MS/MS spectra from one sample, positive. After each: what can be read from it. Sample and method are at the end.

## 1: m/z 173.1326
++++ >70%:
131.0857 [C10H11+ loss of C3H6] 173.1325 [precursor]
++ 10-30%:
145.1013 [C11H13+ loss of C2H4]
+ <10%:
57.0707 [C4H9+] 90.9036 91.0546 100.1124 105.0701 [C8H9+ loss of C5H8] 117.0702 [C9H9+ loss of C4H8] 119.0862 129.0700 [C10H9+ loss of C3H8] 131.9298 143.0858 145.0757 149.9407 155.0851 158.0726 158.1084
Interpretation: The ion is C13H17+. May be an in-source fragment. Retention time: 10.4 min.

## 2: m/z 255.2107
++++ >70%:
173.1327 [C13H17+ loss of C6H10]
+++ 30-70%:
109.1017 [C8H13+] 131.0856 [C10H11+] 133.1013 [C10H13+] 185.1322 [C14H17+ loss of C5H10] 255.2094 [precursor]
++ 10-30%:
57.0705 [C4H9+] 69.0705 [C5H9+] 81.0702 [C6H9+] 83.0859 [C6H11+] 95.0859 [C7H11+] 97.1014 [C7H13+] 143.0858 [C11H11+] 157.1009 [C12H13+ loss of C7H14] 159.1172 [C12H15+ loss of C7H12] 171.1173 [C13H15+ loss of C6H12] 195.1182 199.1482 [C15H19+ loss of C4H8]
Interpretation: The ion is C19H27+. Retention time: 10.4 min.

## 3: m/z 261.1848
++++ >70%:
57.0706 [C4H9+] 261.1848 [precursor]
++ 10-30%:
81.0703 [C6H9+] 93.0703 [C7H9+] 95.0859 [C7H11+] 105.0700 [C8H9+] 107.0856 [C8H11+] 109.1010 [C8H13+] 119.0857 [C9H11+] 121.1015 [C9H13+] 131.0856 [C10H11+] 133.1013 [C10H13+] 145.1012 [C11H13+] 159.1168 [C12H15+] 173.1326 [C13H17+ loss of C4H8O2] 205.1222 [C13H17O2+ loss of C4H8] 215.1791 [C16H23+ loss of CH2O2] 243.1743 [C17H23O+ loss of H2O]
Interpretation: The ion is C17H25O2+. Retention time: 10.4 min.

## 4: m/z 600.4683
++++ >70%:
89.0602 [C4H9O2+]
+++ 30-70%:
57.0706 [C4H9+] 74.0971 133.0861 [C6H13O3+]
++ 10-30%:
71.0862 [C5H11+] 85.1015 [C6H13+]
+ <10%:
69.0704 73.0653 [C4H9O+] 87.0449 [C4H7O2+] 99.1172 107.0709 117.0910 130.0865 169.1956 177.1121 [C8H17O4+] 220.1922 220.2145 303.3146
Interpretation: The ion is C30H66NO10+. Retention time: 10.4 min.

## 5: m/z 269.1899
++++ >70%:
269.1898 [precursor]
+++ 30-70%:
213.1273 [C15H17O+ loss of C4H8] 227.1431 [C16H19O+ loss of C3H6]
++ 10-30%:
69.0705 [C5H9+] 95.0860 [C7H11+] 171.0805 [C12H11O+ loss of C7H14] 175.1118 [C12H15O+ loss of C7H10]
+ <10%:
57.0706 [C4H9+] 81.0705 [C6H9+] 83.0861 [C6H11+] 93.0703 [C7H9+] 97.1014 [C7H13+] 107.0858 [C8H11+] 109.1015 [C8H13+] 121.1015 [C9H13+] 135.1169 [C10H15+] 209.1324 [C16H17+ loss of C3H8O] 254.1661
Interpretation: The ion is C19H25O+. Retention time: 10.5 min.

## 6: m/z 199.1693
++++ >70%:
69.0705 [C5H9+]
+++ 30-70%:
74.0970 111.1171 [C8H15+ loss of C4H8O2] 143.0856 157.1013
++ 10-30%:
55.0549 [C4H7+] 83.0860 [C6H11+] 100.0762 171.1171
+ <10%:
57.0705 71.0498 [C4H7O+] 71.0862 72.0451 119.0860 [C9H11+ loss of C3H12O2] 129.0698 142.0777 156.0931 184.1258
Interpretation: C12H23O2+; most likely C12H22O2 as [M+H]+. No structure assigned. Retention time: 10.5 min.

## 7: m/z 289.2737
++++ >70%:
57.0706 [C4H9+] 71.0862 [C5H11+]
+++ 30-70%:
85.1018 [C6H13+]
++ 10-30%:
69.0706 [C5H9+] 81.0705 [C6H9+] 89.0603 95.0858 [C7H11+] 107.0708 [C4H11O3+] 107.0862 [C8H11+] 109.1015 [C8H13+] 121.1016 [C9H13+] 133.1014 163.0755 191.1792 [C14H23+ loss of C3H14O3]
+ <10%:
135.1169 [C10H15+] 159.1171 161.1324 171.0144
Interpretation: C17H37O3+; most likely C17H36O3 as [M+H]+. No structure assigned. Retention time: 10.5 min.
Candidates for C17H36O3 [M+H]+, with the chance of each: 2-(2-tridecoxyethoxy)ethanol, CCCCCCCCCCCCCOCCOCCO 30%; 2-[2-(11-methyldodecoxy)ethoxy]ethanol, CC(C)CCCCCCCCCCOCCOCCO 4%; none of these 66%

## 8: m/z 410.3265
++++ >70%:
74.0970 [C4H12N+]
++ 10-30%:
57.0706 [C4H9+] 221.1537 [C14H21O2+]
+ <10%:
219.0754
Interpretation: The ion is C24H44NO4+. Retention time: 10.6 min.

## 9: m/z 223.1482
++++ >70%:
223.1498 [precursor]
+++ 30-70%:
208.1246 [C16H16+•]
++ 10-30%:
57.0706 [C4H9+] 81.0704 [C6H9+] 95.0859 [C7H11+] 111.0807 135.1167 [C10H15+ loss of C7H4] 167.0851 [C13H11+ loss of C4H8] 181.1016 [C14H13+ loss of C3H6] 193.1012 [C15H13+ loss of C2H6] 194.1089 [C15H14+•] 195.1169 [C15H15+ loss of C2H4]
+ <10%:
69.0704 [C5H9+] 71.0862 [C5H11+] 93.0701 [C7H9+] 107.0859 [C8H11+] 109.1011 [C8H13+] 121.1012 [C9H13+]
Interpretation: The ion is C17H19+. Retention time: 10.6 min.

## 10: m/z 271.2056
++++ >70%:
187.1118 [C13H15O+ loss of C6H12] 271.2056 [precursor]
++ 10-30%:
215.1430 [C15H19O+ loss of C4H8]
+ <10%:
95.0860 109.1016 [C8H13+] 145.1015 159.0807 [C11H11O+] 159.1170 [C12H15+] 161.0964 169.1009 172.0882 173.0960 [C12H13O+ loss of C7H14] 201.1275 [C14H17O+ loss of C5H10] 201.1628 229.1590 [C16H21O+ loss of C3H6] 243.1745 253.1954 256.1822
Interpretation: The ion is C19H27O+. Retention time: 10.6 min.

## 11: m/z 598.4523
++++ >70%:
74.0970
++ 10-30%:
57.0704 [C4H9+] 218.0474 255.2314
+ <10%:
50.9012 89.0599 [C4H9O2+] 92.9741 119.0598 133.0862 [C6H13O3+] 161.0961 [C11H13O+] 218.0726 255.2751 345.7564 358.8860 423.4146 442.3103 529.3904
Interpretation: The ion is C30H64NO10+. Retention time: 10.7 min.

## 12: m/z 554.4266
++++ >70%:
74.0971
++ 10-30%:
57.0706 [C4H9+] 115.0754 [C6H11O2+] 255.2319 [C16H31O2+]
+ <10%:
58.0079 89.0604 [C4H9O2+] 95.0863 109.0653 303.3272
Interpretation: The ion is C28H60NO9+. Retention time: 10.7 min.

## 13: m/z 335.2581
++++ >70%:
303.2323 [C20H31O2+ loss of CH4O]
+++ 30-70%:
81.0705 [C6H9+] 95.0860 [C7H11+] 335.2539
++ 10-30%:
55.0550 [C4H7+] 57.0707 [C4H9+] 67.0550 [C5H7+] 69.0706 [C5H9+] 83.0862 [C6H11+] 93.0705 [C7H9+] 97.1017 [C7H13+] 107.0859 [C8H11+] 109.1014 [C8H13+] 119.0860 [C9H11+] 121.1017 [C9H13+] 135.1172 [C10H15+] 191.1435 [C13H19O+] 275.2382 [C19H31O+ loss of C2H4O2]
Interpretation: The ion is C21H35O3+. Retention time: 10.7 min.

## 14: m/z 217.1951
++++ >70%:
109.1015 [C8H13+] 217.1951 [precursor]
+++ 30-70%:
95.0860 [C7H11+] 119.0858 [C9H11+ loss of C7H14] 133.1014 [C10H13+ loss of C6H12] 147.1169 [C11H15+ loss of C5H10] 161.1327 [C12H17+ loss of C4H8] 175.1482 [C13H19+ loss of C3H6]
++ 10-30%:
67.0548 [C5H7+] 69.0704 [C5H9+] 81.0705 [C6H9+] 83.0860 [C6H11+] 105.0704 [C8H9+] 107.0860 [C8H11+] 121.1014 [C9H13+ loss of C7H12] 123.1171 [C9H15+ loss of C7H10] 135.1170 [C10H15+ loss of C6H10]
+ <10%:
189.1635 [C14H21+ loss of C2H4]
Interpretation: The ion is C16H25+. Retention time: 10.7 min.

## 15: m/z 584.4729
++++ >70%:
89.0602 [C4H9O2+]
+++ 30-70%:
133.0860 [C6H13O3+]
++ 10-30%:
74.0970 177.1121 [C8H17O4+]
+ <10%:
57.0706 [C4H9+] 87.0445 [C4H7O2+] 107.0705 371.2268
Interpretation: The ion is C30H66NO9+. Retention time: 10.8 min.

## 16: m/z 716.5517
++++ >70%:
74.0970
+++ 30-70%:
89.0602 [C4H9O2+]
++ 10-30%:
57.0706 [C4H9+] 133.0864 [C6H13O3+] 217.1741
+ <10%:
52.0770 87.0443 [C4H7O2+] 93.0704 [C7H9+] 177.1127 181.1817 181.8516 303.3247 429.2080
Interpretation: The ion is C36H78NO12+. Retention time: 10.8 min.

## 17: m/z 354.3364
++++ >70%:
69.0705 [C5H9+] 83.0861 [C6H11+] 95.0860 [C7H11+] 97.1015 [C7H13+]
+++ 30-70%:
55.0551 [C4H7+] 57.0705 [C4H9+] 67.0549 [C5H7+] 71.0862 [C5H11+] 81.0705 [C6H9+] 85.1018 [C6H13+] 109.1013 [C8H13+] 111.1170 [C8H15+]
++ 10-30%:
61.0110 79.0215 90.0553 [C3H8NO2+] 131.0887 155.1432 [C10H19O+] 218.0030
Interpretation: The ion is C22H44NO2+. Retention time: 10.9 min.

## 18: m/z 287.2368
++++ >70%:
287.2366 [precursor]
++ 10-30%:
107.0858 [C8H11+] 163.1118 [C11H15O+] 205.1590 [C14H21O+ loss of C6H10] 217.9228
+ <10%:
81.0703 [C6H9+] 93.0701 [C7H9+] 95.0860 [C7H11+] 105.0705 [C8H9+] 109.1016 [C8H13+] 121.1010 [C9H13+] 123.0807 [C8H11O+] 123.1165 [C9H15+] 147.1171 [C11H15+] 189.1276 [C13H17O+ loss of C7H14] 213.1635 [C16H21+ loss of C4H10O] 231.1744 [C16H23O+ loss of C4H8] 269.2267 [C20H29+ loss of H2O]
Interpretation: The ion is C20H31O+. Retention time: 10.9 min.

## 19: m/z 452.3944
++++ >70%:
89.0602
+++ 30-70%:
133.0861
++ 10-30%:
74.0970 217.1833 [C15H23N+•] 239.1484
+ <10%:
57.0705 [C4H9+] 71.0861 85.1019 151.0970 177.1125 195.1233 303.3111 303.3428
Interpretation: The ion is C24H54NO6+. Retention time: 10.9 min.

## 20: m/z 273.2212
++++ >70%:
273.2212 [precursor]
++ 10-30%:
69.0707 [C5H9+] 81.0706 [C6H9+] 95.0859 [C7H11+] 109.1017 [C8H13+] 121.0649 [C8H9O+] 133.1012 [C10H13+]
+ <10%:
57.0705 [C4H9+] 67.0549 [C5H7+] 105.0700 [C8H9+] 107.0858 [C8H11+] 121.1017 [C9H13+] 149.1324 [C11H17+] 163.1478 [C12H19+] 175.1480 [C13H19+ loss of C6H10O] 199.1488 [C15H19+ loss of C4H10O] 203.1432 [C14H19O+ loss of C5H10] 255.2089
Interpretation: The ion is C19H29O+. Retention time: 10.9 min.

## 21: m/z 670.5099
++++ >70%:
74.0970
+++ 30-70%:
283.2630 [C18H35O2+]
++ 10-30%:
57.0706 [C4H9+]
+ <10%:
75.1003 87.0447 89.0601 [C4H9O2+] 133.0858 [C6H13O3+] 192.8151 221.1862 517.3680
Interpretation: The ion is C34H72NO11+. Retention time: 11.0 min.

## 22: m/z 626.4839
++++ >70%:
74.0970
+++ 30-70%:
283.2634 [C18H35O2+]
++ 10-30%:
57.0707 [C4H9+]
+ <10%:
69.0706 71.0861 89.0600 [C4H9O2+] 95.0861 185.7975 272.7778 276.0444 309.0793 367.3240 464.8433 473.3424 554.7344
Interpretation: The ion is C32H68NO10+. Retention time: 11.0 min.

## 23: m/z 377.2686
++++ >70%:
191.1068 [C12H15O2+] 261.1851 [C17H25O2+]
+++ 30-70%:
135.1169 [C10H15+] 345.2426 [C22H33O3+ loss of CH4O]
++ 10-30%:
57.0706 [C4H9+] 69.0706 [C5H9+] 81.0706 [C6H9+] 85.0655 [C5H9O+] 93.0701 [C7H9+] 95.0861 [C7H11+] 97.0654 [C6H9O+] 107.0858 [C8H11+] 153.1269 [C10H17O+] 203.1434 [C14H19O+] 231.1595 [C12H23O4+] 317.2483 [C21H33O2+ loss of C2H4O2]
+ <10%:
67.0550 [C5H7+] 89.0603
Interpretation: C23H37O4+; most likely C23H36O4 as [M+H]+. No structure assigned. Retention time: 11.1 min.

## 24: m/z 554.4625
++++ >70%:
74.0970 89.0602
+++ 30-70%:
57.0706 [C4H9+] 133.0859
++ 10-30%:
71.0861 [C5H11+] 85.1018 [C6H13+] 177.1121 217.8739
+ <10%:
69.0706 [C5H9+] 124.1004 217.8987 303.3258 309.9135
Interpretation: The ion is C29H64NO8+. Class: Organooxygen compounds. Retention time: 11.1 min.

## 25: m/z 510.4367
++++ >70%:
89.0603
+++ 30-70%:
57.0706 [C4H9+] 74.0970 133.0862
++ 10-30%:
71.0860 [C5H11+] 85.1017 [C6H13+] 177.1118
+ <10%:
83.0860 [C6H11+] 99.1162 [C7H15+] 310.1357
Interpretation: The ion is C27H60NO7+. Class: Organooxygen compounds. Retention time: 11.1 min.

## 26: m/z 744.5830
++++ >70%:
74.0970 89.0602 [C4H9O2+]
+++ 30-70%:
57.0706 [C4H9+] 133.0860 [C6H13O3+]
++ 10-30%:
71.0861 [C5H11+] 85.1015 [C6H13+] 87.0445 [C4H7O2+] 177.1121 [C8H17O4+]
+ <10%:
73.0652 [C4H9O+] 136.8718 195.8759 208.8900 334.9848 508.9667
Interpretation: The ion is C38H82NO12+. Class: Organooxygen compounds. Retention time: 11.3 min.

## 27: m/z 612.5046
++++ >70%:
89.0602
+++ 30-70%:
74.0970 133.0861
++ 10-30%:
57.0706 [C4H9+] 71.0861 [C5H11+] 85.1017 [C6H13+]
+ <10%:
69.0705 [C5H9+] 73.0654 [C4H9O+] 83.0861 87.0446 [C4H7O2+] 97.1016 [C7H13+] 99.1174 111.1172 117.0914 [C6H13O2+] 130.0868 177.1118
Interpretation: The ion is C32H70NO9+. Retention time: 11.3 min.

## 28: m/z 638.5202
++++ >70%:
89.0602
+++ 30-70%:
74.0970 133.0860
++ 10-30%:
57.0706 [C4H9+] 69.0705 [C5H9+] 83.0861 [C6H11+] 95.0858 [C7H11+] 97.1015 [C7H13+]
+ <10%:
55.0549 [C4H7+] 67.0547 [C5H7+] 71.0859 [C5H11+] 73.0653 [C4H9O+] 81.0704 [C6H9+] 109.1016 [C8H13+] 111.1171 [C8H15+] 117.0911 [C6H13O2+] 177.1115 282.2794 [C18H36NO+]
Interpretation: The ion is C34H72NO9+. Retention time: 11.4 min.

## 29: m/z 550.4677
++++ >70%:
89.0602
+++ 30-70%:
74.0971 133.0861
++ 10-30%:
55.0550 [C4H7+] 57.0707 [C4H9+] 69.0705 [C5H9+] 81.0704 [C6H9+] 83.0862 [C6H11+] 97.1017 [C7H13+] 177.1123
+ <10%:
71.0862 [C5H11+] 73.0653 85.1018 [C6H13+] 95.0858 [C7H11+] 109.1015 [C8H13+] 111.1171 [C8H15+] 125.1328 [C9H17+] 303.3193
Interpretation: The ion is C30H64NO7+. Retention time: 11.4 min.

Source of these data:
Source given for the study: environmental samples
Acquired on: Q Exactive HF
Preparation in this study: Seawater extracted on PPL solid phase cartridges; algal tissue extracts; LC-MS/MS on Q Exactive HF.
Water position: Benthos
Material: seawater dissolved organic matter
Extract: PPL solid phase extraction
Setting: kelp forest site 1
Data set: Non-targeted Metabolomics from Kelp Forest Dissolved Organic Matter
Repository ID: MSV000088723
